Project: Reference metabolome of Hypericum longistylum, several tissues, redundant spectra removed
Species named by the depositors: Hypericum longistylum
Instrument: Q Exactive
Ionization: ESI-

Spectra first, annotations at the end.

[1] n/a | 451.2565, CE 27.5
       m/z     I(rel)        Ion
   59.0138        999  C2H3O2-
   61.9883         41
   71.0138        115  C3H3O2-
   73.0295         36
   85.0296         63  C4H5O2-
   89.0245         35
  101.0245        110  C4H5O3-
  109.0297         67  C6H5O2-
  113.0246         53  C5H5O3-
  123.0454         34
  161.0457         83  C6H9O5-
  177.0194         51  C9H5O4-
  187.0763         45 C12H11O2-
  188.0799         34
  189.0195        118
  191.0562         79 C7H11O6-
  192.0595         53
  193.0607         55
  217.0142         81
  219.0299         37
  276.0955         33
  277.1009         57
  341.0666        231
  391.2336        437 C19H35O8- (C2H4O2 lost)
  392.2371         63
[2] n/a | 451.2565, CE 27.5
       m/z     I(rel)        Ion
   59.0138        999  C2H3O2-
   61.9883         41
   71.0138        115  C3H3O2-
   73.0295         36
   85.0296         63  C4H5O2-
   89.0245         35
  101.0245        110  C4H5O3-
  109.0297         67  C6H5O2-
  113.0246         53  C5H5O3-
  123.0454         34
  161.0457         83  C6H9O5-
  177.0194         51  C9H5O4-
  187.0763         45 C12H11O2-
  188.0799         34
  189.0195        118
  191.0562         79 C7H11O6-
  192.0595         53
  193.0607         55
  217.0142         81
  219.0299         37
  276.0955         33
  277.1009         57
  341.0666        231
  391.2336        437 C19H35O8- (C2H4O2 lost)
  392.2371         63
[3] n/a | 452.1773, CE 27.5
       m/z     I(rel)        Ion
   61.9883        999
  165.1286         44 C11H17O-
  183.1391        115 C11H19O2-
  227.1290        284 C12H19O4-
  389.1817         48
[4] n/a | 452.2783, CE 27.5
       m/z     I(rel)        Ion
   78.9591        193     O3P-
  140.0121         56 C2H7NO4P-
  196.0382        103 C5H11NO5P-
  255.2329        999 C16H31O2- (C5H12NO5P lost)
  256.2362        112
  452.2783        318 C21H43NO7P- precursor
[5] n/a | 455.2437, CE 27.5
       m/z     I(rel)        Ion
   57.0345         16
  121.0661         30   C8H9O-
  125.0610         57  C7H9O2-
  137.0976         16
  138.0324         20
  147.0455         26  C9H7O2-
  159.0818         37 C11H11O-
  165.0193         14
  166.0274         88 C8H6O4-•
  188.0478         15
  203.0717         39 C12H11O3-
  207.0665         20 C11H11O4-
  221.0820         59 C12H13O4-
  222.0897        220 C12H14O4-•
  223.0941         20
  245.0822         19 C14H13O4-
  273.0760         16
  283.1339         18 C18H19O3- (C9H16O3 lost)
  285.1491         27 C18H21O3- (C9H14O3 lost)
  301.1083         32 C17H17O5- (C10H18O lost)
  301.1444         29 C18H21O4- (C9H14O2 lost)
  315.1246         23 C18H19O5- (C9H16O lost)
  316.1312         19
  329.1395        443 C19H21O5- (C8H14O lost)
  330.1432         54
  386.1736        164 C22H26O6-•
  387.1759         21
  455.2439        999 C27H35O6- precursor
[6] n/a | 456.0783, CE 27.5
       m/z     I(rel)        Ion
   61.9883        999
  243.0297         69 C13H7O5-
  261.0403        154 C13H9O6- (C6H13NO2S2 lost)
  393.0831         48
[7] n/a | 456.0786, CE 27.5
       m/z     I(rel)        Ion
   61.9883        999
  243.0299         55 C13H7O5-
  261.0404        148 C13H9O6- (C6H13NO2S2 lost)
  393.0830         43
[8] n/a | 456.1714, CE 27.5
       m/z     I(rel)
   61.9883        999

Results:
1 (451.2565): Tentative composition C21H39O10-.
2 (451.2565): Tentative composition C21H39O10-.
3 (452.1773): Level 4: C18H30NO12-.
4 (452.2783): [M-H]- of LPE 16:0, C21H44NO7P (rule-based lipid annotation). The spectrum gives chain length, not branching or attachment site.
5 (455.2437): Likely formula C27H36O6 ([M-H]-, ion C27H35O6-).
Candidates for C27H36O6 [M-H]-, with the chance of each: 5% Surangin c, CCC(C)C(=O)c1c(O)c(CC=C(C)CCC=C(C)C)c(O)c2c(C(O)CC)cc(=O)oc12 | 4% CCCc1cc(=O)oc2c(C(=O)C(C)CC)c(O)c(CC3OC3(C)CCC=C(C)C)c(O)c12 (in silico) | 3% CCC(O)c1cc(=O)oc2c(C(=O)CC(C)C)c(O)c(CC=C(C)C)c(OCC=C(C)C)c12 (in silico) | 88% not listed
6 (456.0783): Precursor ion composition C19H22NO8S2-; no structure assigned.
7 (456.0786): Precursor ion composition C19H22NO8S2-; no structure assigned.
8 (456.1714): Level 4: C17H30NO13-.
